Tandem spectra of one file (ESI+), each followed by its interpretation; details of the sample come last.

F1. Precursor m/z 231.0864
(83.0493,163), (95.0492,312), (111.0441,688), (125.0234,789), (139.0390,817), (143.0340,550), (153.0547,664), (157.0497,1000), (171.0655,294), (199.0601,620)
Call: The ion is C10H15O6+. Eluted at 4.7 min.
Fragment ions: 83.0493 C5H7O+; 95.0492 C6H7O+; 111.0441 C6H7O2+; 125.0234 C6H5O3+; 139.0390 C7H7O3+ (C3H8O3 lost); 143.0340 C6H7O4+ (C4H8O2 lost); 153.0547 C8H9O3+ (C2H6O3 lost); 157.0497 C7H9O4+ (C3H6O2 lost); 171.0655 C8H11O4+ (C2H4O2 lost); 199.0601 C9H11O5+ (CH4O lost)

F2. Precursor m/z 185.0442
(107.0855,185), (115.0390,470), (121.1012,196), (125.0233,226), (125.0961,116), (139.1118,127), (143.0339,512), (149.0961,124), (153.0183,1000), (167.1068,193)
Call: The ion is C8H9O5+. Eluted at 4.8 min.
Fragment ions: 115.0390 C5H7O3+ (C3H2O2 lost); 125.0233 C6H5O3+ (C2H4O2 lost); 143.0339 C6H7O4+ (C2H2O lost); 153.0183 C7H5O4+ (CH4O lost)

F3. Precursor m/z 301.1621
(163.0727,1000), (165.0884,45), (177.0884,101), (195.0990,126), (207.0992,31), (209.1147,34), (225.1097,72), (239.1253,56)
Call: Likely formula C11H20N6O4 ([M+H]+, ion C11H21N6O4+). Eluted at 4.8 min.
Candidates, with the chance of each: COCNc1nc(N(CO)COC)nc(N(CO)COC)n1 as [M+H-H2O]+, p=18%; COCNc1nc(NC(C)=O)nc(N(COC)COC)n1 as [M+H]+, p=7%; COCN(CO)c1nc(NCO)nc(N(COC)COC)n1 as [M+H-H2O]+, p=6%; COCNc1nc(N(C)COC)nc(N(C=O)COC)n1 as [M+H]+, p=4%; other, p=65%
Fragment ions: 163.0727 C6H7N6+; 165.0884 C6H9N6+; 195.0990 C7H11N6O+; 225.1097 C8H13N6O2+ (C3H8O2 lost); 239.1253 C9H15N6O2+ (C2H6O2 lost)

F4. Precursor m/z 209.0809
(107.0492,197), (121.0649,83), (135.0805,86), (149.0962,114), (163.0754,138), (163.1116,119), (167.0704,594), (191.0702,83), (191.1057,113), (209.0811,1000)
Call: The ion is C11H13O4+. Eluted at 4.8 min.
Fragment ions: 107.0492 C7H7O+; 121.0649 C8H9O+ (C3H4O3 lost); 135.0805 C9H11O+ (C2H2O3 lost); 163.0754 C10H11O2+ (CH2O2 lost); 167.0704 C9H11O3+ (C2H2O lost); 191.0702 C11H11O3+ (H2O lost); 209.0811 precursor

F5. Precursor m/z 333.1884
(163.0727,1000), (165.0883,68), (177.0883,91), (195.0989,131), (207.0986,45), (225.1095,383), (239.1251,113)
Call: Likely formula C12H24N6O5 ([M+H]+, ion C12H25N6O5+). Eluted at 4.9 min.
Candidates for C12H24N6O5 [M+H]+, with the chance of each: COCN(COC)c1nc(NCO)nc(N(COC)COC)n1, p=47%; COCNc1nc(N(CO)COC)nc(N(COC)COC)n1, p=30%; other, p=23%
Fragment ions: 163.0727 C6H7N6+; 165.0883 C6H9N6+; 177.0883 C7H9N6+; 207.0986 C7H15N2O5+; 239.1251 C9H15N6O2+ (C3H10O3 lost)

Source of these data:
Source given for the study: environmental samples
Mass spectrometer: Q Exactive
Study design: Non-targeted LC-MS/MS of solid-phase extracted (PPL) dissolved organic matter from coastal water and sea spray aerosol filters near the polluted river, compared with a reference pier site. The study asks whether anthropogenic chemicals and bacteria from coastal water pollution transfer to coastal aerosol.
Material: aerosol filter extract
Title: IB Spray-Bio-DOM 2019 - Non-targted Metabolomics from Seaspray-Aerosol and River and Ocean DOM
